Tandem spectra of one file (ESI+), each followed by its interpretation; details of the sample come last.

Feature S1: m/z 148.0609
84.0446 = 100 C4H6NO+;
84.0810 = 41;
102.0552 = 34 C4H8NO2+;
130.0503 = 26 C5H8NO3+;
130.0867 = 21;
103.0544 = 18;
88.0394 = 18 C3H6NO2+;
107.0493 = 12;
148.0608 = 9 C5H10NO4+ precursor;
79.0545 = 8;
130.9669 = 7;
56.0500 = 6 C3H6N+;
107.9507 = 5;
97.0078 = 4;
85.0479 = 4;
101.0599 = 3;
85.0844 = 3;
125.9615 = 3;
87.0443 = 3;
131.0496 = 3;
104.0530 = 3;
130.0085 = 2;
89.9400 = 2;
70.0655 = 2;
101.0792 = 2;
133.0321 = 2;
121.0651 = 2;
85.0286 = 2;
121.0289 = 2;
73.0652 = 2;
93.0700 = 2;
88.9528 = 1;
55.0548 = 1;
131.0897 = 1;
131.0538 = 1;
105.9631 = 1
Annotation: C5H9NO4, seen as [M+H]+; assigned to glutamic acid, NC(CCC(=O)O)C(=O)O. Class: Carboxylic acids and derivatives. Confidence 0.96. It comes off at 0.5 min.
Possible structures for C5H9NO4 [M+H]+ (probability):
  96% glutamic acid, NC(CCC(=O)O)C(=O)O
  4% something else

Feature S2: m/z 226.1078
226.1076 = 100 C11H16NO4+ precursor;
126.0553 = 13 C6H8NO2+;
208.0974 = 9 C11H14NO3+;
82.0653 = 7 C5H8N+;
100.1122 = 7;
127.0393 = 5 C6H7O3+;
55.0548 = 5 C4H7+;
101.0599 = 4 C5H9O2+;
166.0865 = 3 C9H12NO2+;
116.0708 = 3 C5H10NO2+;
182.1182 = 3 C10H16NO2+;
70.0655 = 3 C4H8N+;
180.0660 = 2 C9H10NO3+;
100.0758 = 2 C5H10NO+;
209.1652 = 2;
138.0918 = 2 C8H12NO+;
84.0446 = 2 C4H6NO+;
127.0505 = 2;
164.1073 = 2 C10H14NO+;
152.0708 = 1 C8H10NO2+;
207.1131 = 1;
133.0323 = 1;
209.0927 = 1;
210.1240 = 1;
83.0493 = 1 C5H7O+;
165.1026 = 1;
190.0979 = 1;
90.9768 = 1;
209.1008 = 1;
163.9405 = 1;
127.0585 = 1;
210.1136 = 1;
209.1283 = 1;
208.0719 = 1;
191.0705 = 1 C11H11O3+;
208.0614 = 1
Annotation: C11H16NO4+; most likely C11H15NO4 as [M+H]+. No structure assigned. Confidence 0.73. It comes off at 0.6 min.

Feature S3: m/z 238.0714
192.0660 = 100 C10H10NO3+;
238.0711 = 36 C11H12NO5+ precursor;
137.1078 = 17;
101.0599 = 14 C5H9O2+;
138.0555 = 14 C7H8NO2+;
89.0598 = 11;
193.0696 = 11;
164.0707 = 10 C9H10NO2+;
194.0820 = 8 C10H12NO3+;
55.0549 = 6 C4H7+;
133.0867 = 6;
179.1186 = 5;
121.0653 = 5 C8H9O+;
138.1115 = 4;
192.1023 = 4;
83.0495 = 3;
152.0712 = 3;
222.0763 = 3;
220.0977 = 3;
136.0761 = 2;
171.9225 = 2;
211.9416 = 2;
73.0288 = 2;
215.9118 = 2;
221.0914 = 2;
147.0808 = 2;
91.0546 = 2;
159.1174 = 2;
109.0292 = 2;
59.0498 = 2;
193.0972 = 2;
84.9599 = 2;
89.1182 = 2;
105.0332 = 2;
87.0442 = 2;
188.9256 = 2
Annotation: C11H12NO5+; most likely C11H11NO5 as [M+H]+. No structure assigned. Confidence 0.91. It comes off at 0.8 min.

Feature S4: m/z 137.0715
137.0714 = 100 C7H9N2O+ precursor;
95.0605 = 36 C5H7N2+;
96.0445 = 18 C5H6NO+;
91.0543 = 17;
110.0602 = 13 C6H8NO+;
128.9510 = 13;
82.0653 = 8 C5H8N+;
110.0966 = 7;
55.9349 = 6;
81.0701 = 6 C6H9+;
113.9640 = 6;
72.9375 = 5;
109.0650 = 5;
121.0653 = 5;
120.0447 = 5 C7H6NO+;
93.0699 = 5;
94.0652 = 4 C6H8N+;
111.0556 = 4 C5H7N2O+;
123.0683 = 4;
67.0546 = 3 C5H7+;
109.0760 = 3 C6H9N2+;
114.9715 = 2;
80.0498 = 2 C5H6N+;
109.1015 = 2;
120.0808 = 2;
79.0545 = 2 C6H7+;
76.9025 = 2;
80.0734 = 2;
53.9478 = 2;
68.0869 = 2
Annotation: The ion is C7H9N2O+. Confidence 0.91. It comes off at 0.9 min.

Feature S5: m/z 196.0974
196.0974 = 100 C10H14NO3+ precursor;
96.0445 = 57 C5H6NO+;
89.0598 = 10 C4H9O2+;
172.9524 = 5;
149.9619 = 4;
97.0478 = 4;
178.0867 = 4 C10H12NO2+;
73.0287 = 4 C3H5O2+;
131.9512 = 3;
152.0709 = 3 C8H10NO2+;
59.0496 = 3 C3H7O+;
138.0553 = 3 C7H8NO2+;
126.0552 = 3 C6H8NO2+;
172.9778 = 3;
174.9852 = 3;
180.1022 = 3;
87.0442 = 3 C4H7O2+;
180.0657 = 3 C9H10NO3+;
111.0919 = 3;
126.9722 = 3;
179.1070 = 2;
150.0915 = 2;
124.0762 = 2;
133.0865 = 2;
123.0807 = 2;
151.0757 = 2;
101.0598 = 2;
55.0548 = 2;
136.0762 = 2;
97.0762 = 2;
154.0499 = 2;
155.9743 = 2;
154.9417 = 2;
178.0501 = 2;
125.9645 = 1;
107.0858 = 1
Annotation: The ion is C10H14NO3+. Confidence 0.99. It comes off at 0.6 min.

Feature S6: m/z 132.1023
86.0966 = 100 C5H12N+;
72.9374 = 23;
113.9640 = 21;
90.9478 = 11;
122.0196 = 6;
69.0703 = 6 C5H9+;
87.0998 = 5;
125.0026 = 4;
114.0916 = 4;
132.1023 = 3 C6H14NO2+ precursor;
72.0812 = 3;
106.9921 = 3;
70.0655 = 3;
88.0044 = 3;
90.9034 = 3;
99.0034 = 3;
97.0077 = 3;
88.0395 = 2;
116.0709 = 2;
108.9585 = 2;
88.0217 = 2;
74.0240 = 2;
115.9643 = 1;
88.0757 = 1;
87.0443 = 1;
78.9972 = 1;
69.0338 = 1;
86.0603 = 1
Annotation: C6H14NO2+; most likely C6H13NO2 as [M+H]+. No structure assigned. Class: Carboxylic acids and derivatives. Confidence 0.99. It comes off at 0.8 min.
Possible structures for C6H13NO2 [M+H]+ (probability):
  29% Leucine, CC(C)CC(N)C(=O)O
  12% Isoleucine, CCC(C)C(N)C(=O)O
  5% Norleucine, CCCCC(N)C(=O)O
  54% something else

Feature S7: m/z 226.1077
226.1075 = 100 C11H16NO4+ precursor;
126.0553 = 59 C6H8NO2+;
101.0598 = 26 C5H9O2+;
100.1122 = 15;
55.0548 = 12 C4H7+;
83.0494 = 5 C5H7O+;
209.1654 = 4;
90.9767 = 3;
59.0496 = 3 C3H7O+;
127.0585 = 3;
152.0709 = 2;
102.0631 = 2;
83.0857 = 2;
163.0757 = 2;
180.1027 = 2;
163.9404 = 1;
98.0602 = 1;
208.0970 = 1;
133.0322 = 1;
93.0700 = 1;
86.0600 = 1;
209.0923 = 1;
182.1287 = 1;
127.0393 = 1;
187.0058 = 1;
136.0762 = 1;
113.9639 = 1;
180.0656 = 1;
82.0652 = 1;
171.0658 = 1;
87.0441 = 1;
97.0649 = 1;
135.0806 = 1;
81.0699 = 1;
70.0655 = 1;
84.0447 = 1
Annotation: C11H16NO4+; most likely C11H15NO4 as [M+H]+. No structure assigned. Confidence 0.91. It comes off at 0.8 min.
Possible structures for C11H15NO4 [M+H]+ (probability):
  17% 5-(3-hydroxy-2-methyl-4-oxo-1-pyridinyl)pentanoic acid, Cc1c(O)c(=O)ccn1CCCCC(=O)O
  6% Cc1cc(O)cc(=O)n1CCCCC(=O)O (in silico)
  77% something else

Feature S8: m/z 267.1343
267.1338 = 100 C13H19N2O4+ precursor;
167.1180 = 26 C9H15N2O+;
101.0600 = 23 C5H9O2+;
167.0817 = 16 C8H11N2O2+;
55.0547 = 13 C4H7+;
87.0441 = 11 C4H7O2+;
169.0974 = 10 C8H13N2O2+;
166.0868 = 9 C9H12NO2+;
83.0494 = 7 C5H7O+;
81.0700 = 7 C6H9+;
93.0702 = 7 C7H9+;
72.0811 = 7 C4H10N+;
82.0653 = 6 C5H8N+;
137.1077 = 6 C8H13N2+;
250.1075 = 6 C13H16NO4+;
96.0444 = 6 C5H6NO+;
122.0604 = 6 C7H8NO+;
84.0810 = 5 C5H10N+;
123.0807 = 5 C8H11O+;
142.0863 = 5 C7H12NO2+;
168.0655 = 5 C8H10NO3+;
137.0720 = 5 C7H9N2O+;
150.0916 = 5 C9H12NO+;
99.0445 = 5 C5H7O2+;
178.0868 = 5 C10H12NO2+;
260.8056 = 5;
122.0716 = 5;
100.0756 = 4 C5H10NO+;
80.0561 = 4;
201.7695 = 4;
95.0493 = 4 C6H7O+;
89.0597 = 4 C4H9O2+
Annotation: C13H19N2O4+; most likely C13H18N2O4 as [M+H]+. No structure assigned. Confidence 0.83. It comes off at 0.6 min.

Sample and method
Organism or sample type: Homo sapiens
Acquired on: Q Exactive
Preparation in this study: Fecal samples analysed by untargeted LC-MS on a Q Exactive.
Clinical group: inflammatory bowel disease
Material: feces
Study: IBD Stool Samples Metabolomics
